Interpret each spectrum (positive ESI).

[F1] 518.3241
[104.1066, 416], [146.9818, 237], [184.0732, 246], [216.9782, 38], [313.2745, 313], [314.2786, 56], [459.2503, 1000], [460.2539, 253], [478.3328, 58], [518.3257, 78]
[M+Na]+ of C24H50NO7P. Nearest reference: LPC 16:0; the fit is partial. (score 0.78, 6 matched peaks). Elutes at 395 s.
Fragment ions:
  104.1066 C5H14NO+
  459.2503 C21H41NaO7P+

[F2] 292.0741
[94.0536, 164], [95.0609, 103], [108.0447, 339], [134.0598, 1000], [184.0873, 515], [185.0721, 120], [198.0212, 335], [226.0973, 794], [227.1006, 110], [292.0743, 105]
Ion formula C13H14N3O3S+; adduct and structure open. Likely class: Benzene and substituted derivatives. Elutes at 156 s.
Fragment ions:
  95.0609 C5H7N2+
  108.0447 C6H6NO+
  134.0598 C8H8NO+
  198.0212 C8H8NO3S+
  226.0973 C13H12N3O+
  292.0743 precursor

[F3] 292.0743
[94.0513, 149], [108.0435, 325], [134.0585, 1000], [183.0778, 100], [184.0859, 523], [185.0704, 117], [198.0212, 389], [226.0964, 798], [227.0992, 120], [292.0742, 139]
Ion formula C13H14N3O3S+; adduct and structure open. Likely class: Benzene and substituted derivatives. Elutes at 153 s.
Fragment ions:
  108.0435 C6H6NO+
  134.0585 C8H8NO+
  184.0859 C11H10N3+
  185.0704 C11H9N2O+
  198.0212 C8H8NO3S+
  226.0964 C13H12N3O+
  292.0742 precursor

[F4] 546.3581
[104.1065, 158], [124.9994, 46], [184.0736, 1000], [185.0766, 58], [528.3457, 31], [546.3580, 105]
lysophosphatidylcholine; LPC 20:3; C28H52NO7P; [M+H]+. Double-bond position and branching are not determined. Elutes at 394 s.
Fragment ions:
  104.1065 C5H14NO+
  124.9994 C2H6O4P+
  546.3580 precursor

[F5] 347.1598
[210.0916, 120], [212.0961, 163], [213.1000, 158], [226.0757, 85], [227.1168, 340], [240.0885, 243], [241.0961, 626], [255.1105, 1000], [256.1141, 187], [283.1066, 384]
Likely formula C18H22N2O5 ([M+H]+, ion C18H23N2O5+). Elutes at 267 s.
Fragment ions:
  210.0916 C14H12NO+
  213.1000 C13H13N2O+
  227.1168 C14H15N2O+
  241.0961 C14H13N2O2+
  255.1105 C15H15N2O2+
  283.1066 C16H15N2O3+

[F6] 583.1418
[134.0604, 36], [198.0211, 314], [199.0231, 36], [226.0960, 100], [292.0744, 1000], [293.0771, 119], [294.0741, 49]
Ion formula C26H27N6O6S2+; adduct and structure open. Likely class: Benzene and substituted derivatives. Elutes at 157 s.
Fragment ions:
  198.0211 C8H8NO3S+

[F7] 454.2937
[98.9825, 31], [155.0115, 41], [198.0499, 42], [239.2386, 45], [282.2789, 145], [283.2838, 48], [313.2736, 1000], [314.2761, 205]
Level 3: LPE 16:0 | C21H44NO7P | [M+H]+. Elutes at 387 s.
Fragment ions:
  198.0499 C5H13NO5P+
  239.2386 C16H31O+
  282.2789 C18H36NO+
  313.2736 C19H37O3+

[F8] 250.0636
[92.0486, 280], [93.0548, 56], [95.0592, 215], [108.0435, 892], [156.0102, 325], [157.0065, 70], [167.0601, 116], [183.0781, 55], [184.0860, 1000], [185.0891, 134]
[M+H]+, C11H11N3O2S, Nc1ccc(S(=O)(=O)Nc2ccccn2)cc1, Sulfapyridine [level 2]. Compound class: Benzenoids > Benzene and substituted derivatives. Elutes at 79 s.
Fragment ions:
  92.0486 C6H6N+ (piece *c1ccc(N)cc1)
  95.0592 C5H7N2+ (piece *Nc1ccccn1)
  108.0435 C6H6NO+
  156.0102 C6H6NO2S+ (piece *S(=O)(=O)c1ccc(N)cc1)
  157.0065 C5H5N2O2S+ (piece *S(=O)(=O)Nc1ccccn1)
  167.0601 C11H7N2+
  184.0860 C11H10N3+

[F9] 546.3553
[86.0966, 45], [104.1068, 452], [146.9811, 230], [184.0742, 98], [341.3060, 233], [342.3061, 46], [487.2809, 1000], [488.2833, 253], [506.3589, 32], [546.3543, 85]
Lipid LPC 18:0 (C26H54NO7P, [M+Na]+), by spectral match. Compound class: lysophosphatidylcholine. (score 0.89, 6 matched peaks). Elutes at 436 s.
Fragment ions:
  86.0966 C5H12N+
  104.1068 C5H14NO+
  146.9811 C2H5NaO4P+
  487.2809 C23H45NaO7P+
  546.3543 precursor

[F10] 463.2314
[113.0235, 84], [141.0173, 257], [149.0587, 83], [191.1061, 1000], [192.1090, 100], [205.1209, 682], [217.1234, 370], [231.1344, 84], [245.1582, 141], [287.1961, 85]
Ion formula C25H35O8+; adduct and structure open. Elutes at 327 s.
Fragment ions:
  113.0235 C5H5O3+
  141.0173 C6H5O4+
  149.0587 C9H9O2+
  191.1061 C12H15O2+
  205.1209 C13H17O2+
  217.1234 C14H17O2+
  231.1344 C15H19O2+
  287.1961 C19H27O2+

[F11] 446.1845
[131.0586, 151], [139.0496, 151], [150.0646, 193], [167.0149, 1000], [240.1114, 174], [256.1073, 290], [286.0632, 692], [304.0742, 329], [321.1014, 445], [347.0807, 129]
Likely formula C21H27N5O4S ([M+H]+, ion C21H28N5O4S+). Likely class: Benzene and substituted derivatives. Elutes at 293 s.
Fragment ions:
  131.0586 C8H7N2+
  139.0496 C6H7N2O2+
  150.0646 C7H8N3O+
  167.0149 C8H7O2S+
  286.0632 C14H12N3O2S+
  347.0807 C15H15N4O4S+

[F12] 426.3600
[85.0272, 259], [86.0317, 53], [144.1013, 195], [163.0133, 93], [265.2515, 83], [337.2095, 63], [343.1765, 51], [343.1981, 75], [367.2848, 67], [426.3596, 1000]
Fragments are those of a acylcarnitine. Mass fits CAR 18:1, C25H47NO4, as [M+H]+. Elutes at 411 s.
Fragment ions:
  85.0272 C4H5O2+
  144.1013 C7H14NO2+
  265.2515 C18H33O+
  367.2848 C22H39O4+
  426.3596 precursor

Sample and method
Source: Homo sapiens
Mass spectrometer: maXis
Material: plasma
Title: S aureus infection biomarkers
Repository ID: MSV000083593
